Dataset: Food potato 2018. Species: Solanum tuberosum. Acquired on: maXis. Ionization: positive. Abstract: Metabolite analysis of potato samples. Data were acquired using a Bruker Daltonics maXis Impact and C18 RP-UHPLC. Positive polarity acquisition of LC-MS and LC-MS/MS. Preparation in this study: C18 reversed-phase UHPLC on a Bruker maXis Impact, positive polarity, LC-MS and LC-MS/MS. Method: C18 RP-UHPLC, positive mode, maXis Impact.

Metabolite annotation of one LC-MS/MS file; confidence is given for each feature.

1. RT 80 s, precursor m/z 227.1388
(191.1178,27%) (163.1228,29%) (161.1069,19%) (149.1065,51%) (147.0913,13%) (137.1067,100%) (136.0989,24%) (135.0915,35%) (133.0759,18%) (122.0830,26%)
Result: Ion C11H19N2O3+, likely [M+H]+ of C11H18N2O3; structure open.
Fragment ions: 191.1178: C11H15N2O+ (loss of 2 H2O); 163.1228: C10H15N2+ (loss of CH2O2 + H2O); 161.1069: C10H13N2+ (loss of CH6O3); 137.1067: C8H13N2+ (loss of C3H6O3); 133.0759: C8H9N2+ (loss of C3H10O3)

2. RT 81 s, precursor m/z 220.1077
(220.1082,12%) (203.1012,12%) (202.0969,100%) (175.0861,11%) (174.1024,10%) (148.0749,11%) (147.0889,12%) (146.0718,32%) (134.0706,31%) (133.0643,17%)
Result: Ion C11H14N3O2+, likely [M+H]+ of C11H13N3O2; structure open.
Fragment ions: 220.1082: C11H14N3O2+ precursor; 202.0969: C11H12N3O+ (loss of H2O); 175.0861: C10H11N2O+ (loss of CH3NO); 174.1024: C10H12N3+ (loss of CH2O2); 148.0749: C9H10NO+ (loss of C2H4N2O); 146.0718: C8H8N3+ (loss of C3H6O2); 134.0706: C7H8N3+ (loss of C4H6O2); 133.0643: C9H9O+ (loss of C2H5N3O)

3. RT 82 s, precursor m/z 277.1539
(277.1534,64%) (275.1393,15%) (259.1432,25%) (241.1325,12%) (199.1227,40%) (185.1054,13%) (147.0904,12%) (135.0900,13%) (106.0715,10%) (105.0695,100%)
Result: Composition C15H21N2O3+; not identified further.
Fragment ions: 277.1534: C15H21N2O3+ precursor; 259.1432: C15H19N2O2+ (loss of H2O); 241.1325: C15H17N2O+ (loss of 2 H2O); 199.1227: C13H15N2+ (loss of C2H6O3); 185.1054: C12H13N2+ (loss of C3H8O3); 105.0695: C8H9+ (loss of C7H12N2O3)

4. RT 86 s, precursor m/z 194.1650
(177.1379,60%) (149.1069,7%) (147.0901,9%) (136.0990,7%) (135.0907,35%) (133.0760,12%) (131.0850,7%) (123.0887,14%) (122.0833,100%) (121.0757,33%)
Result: Ion C11H20N3+, likely [M+H]+ of C11H19N3; structure open.
Fragment ions: 177.1379: C11H17N2+ (loss of NH3); 121.0757: C7H9N2+ (loss of C4H11N)

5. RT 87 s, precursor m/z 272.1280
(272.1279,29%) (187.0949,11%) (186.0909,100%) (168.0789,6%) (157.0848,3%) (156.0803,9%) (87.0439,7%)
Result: Composition C16H18NO3+; not identified further.
Fragment ions: 272.1279: C16H18NO3+ precursor; 186.0909: C12H12NO+ (loss of C4H6O2); 168.0789: C12H10N+ (loss of C4H8O3); 156.0803: C11H10N+ (loss of C5H8O3); 87.0439: C4H7O2+ (loss of C12H11NO)

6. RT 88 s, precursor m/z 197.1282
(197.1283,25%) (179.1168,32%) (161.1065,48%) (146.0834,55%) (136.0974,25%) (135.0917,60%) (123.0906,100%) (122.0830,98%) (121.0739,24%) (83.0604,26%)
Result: Ion C10H17N2O2+, likely [M+H]+ of C10H16N2O2; structure open.
Fragment ions: 197.1283: C10H17N2O2+ precursor; 179.1168: C10H15N2O+ (loss of H2O); 161.1065: C10H13N2+ (loss of 2 H2O); 123.0906: C7H11N2+ (loss of C3H6O2); 83.0604: C4H7N2+ (loss of C6H10O2)

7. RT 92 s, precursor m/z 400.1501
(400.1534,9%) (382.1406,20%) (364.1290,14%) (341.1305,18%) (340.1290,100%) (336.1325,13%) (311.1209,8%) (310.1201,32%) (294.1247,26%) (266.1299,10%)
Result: Ion C20H22N3O6+, likely [M+H]+ of C20H21N3O6; structure open.
Fragment ions: 400.1534: C20H22N3O6+ precursor; 382.1406: C20H20N3O5+ (loss of H2O); 364.1290: C20H18N3O4+ (loss of 2 H2O); 340.1290: C18H18N3O4+ (loss of C2H4O2); 336.1325: C19H18N3O3+ (loss of CH2O2 + H2O); 310.1201: C17H16N3O3+ (loss of C3H6O3); 294.1247: C17H16N3O2+ (loss of C3H6O4)

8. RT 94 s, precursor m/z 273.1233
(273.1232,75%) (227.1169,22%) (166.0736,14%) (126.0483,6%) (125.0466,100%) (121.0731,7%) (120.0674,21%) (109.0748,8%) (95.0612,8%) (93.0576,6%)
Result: Composition C15H17N2O3+; not identified further.
Fragment ions: 273.1232: C15H17N2O3+ precursor; 227.1169: C14H15N2O+ (loss of CH2O2); 109.0748: C6H9N2+ (loss of C9H8O3); 95.0612: C5H7N2+ (loss of C10H10O3)

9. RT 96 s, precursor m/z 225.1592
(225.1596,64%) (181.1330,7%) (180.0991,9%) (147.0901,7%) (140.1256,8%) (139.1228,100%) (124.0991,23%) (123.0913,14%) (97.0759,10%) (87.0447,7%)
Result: Ion C12H21N2O2+, likely [M+H]+ of C12H20N2O2; structure open.
Fragment ions: 225.1596: C12H21N2O2+ precursor; 181.1330: C10H17N2O+ (loss of C2H4O); 139.1228: C8H15N2+ (loss of C4H6O2); 123.0913: C7H11N2+ (loss of C5H10O2); 97.0759: C5H9N2+ (loss of C7H12O2); 87.0447: C4H7O2+ (loss of C8H14N2)

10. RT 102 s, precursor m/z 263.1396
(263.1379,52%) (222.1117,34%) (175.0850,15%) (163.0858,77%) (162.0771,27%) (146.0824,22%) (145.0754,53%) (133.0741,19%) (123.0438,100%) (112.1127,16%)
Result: Best ion formula, uncertain: C14H19N2O3+.
Fragment ions: 263.1379: C14H19N2O3+ precursor; 222.1117: C12H16NO3+ (loss of C2H3N); 175.0850: C10H11N2O+ (loss of C4H8O2); 163.0858: C9H11N2O+ (loss of C5H8O2); 145.0754: C9H9N2+ (loss of C5H10O3); 133.0741: C8H9N2+ (loss of C6H10O3); 123.0438: C7H7O2+ (loss of C7H12N2O); 112.1127: C7H14N+ (loss of C7H5NO3)

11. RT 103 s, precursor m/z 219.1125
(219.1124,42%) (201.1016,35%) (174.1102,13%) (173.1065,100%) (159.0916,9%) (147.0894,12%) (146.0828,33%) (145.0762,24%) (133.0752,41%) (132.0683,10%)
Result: Composition C12H15N2O2+; not identified further. Class: Benzimidazoles.
Fragment ions: 219.1124: C12H15N2O2+ precursor; 201.1016: C12H13N2O+ (loss of H2O); 173.1065: C11H13N2+ (loss of CH2O2); 159.0916: C10H11N2+ (loss of C2H4O2); 145.0762: C9H9N2+ (loss of C3H6O2); 133.0752: C8H9N2+ (loss of C4H6O2)

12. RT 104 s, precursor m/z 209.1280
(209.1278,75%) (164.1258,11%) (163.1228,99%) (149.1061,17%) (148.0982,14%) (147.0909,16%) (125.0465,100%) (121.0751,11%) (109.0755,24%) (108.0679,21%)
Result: Composition C11H17N2O2+; not identified further.
Fragment ions: 209.1278: C11H17N2O2+ precursor; 163.1228: C10H15N2+ (loss of CH2O2); 121.0751: C7H9N2+ (loss of C4H8O2); 109.0755: C6H9N2+ (loss of C5H8O2)
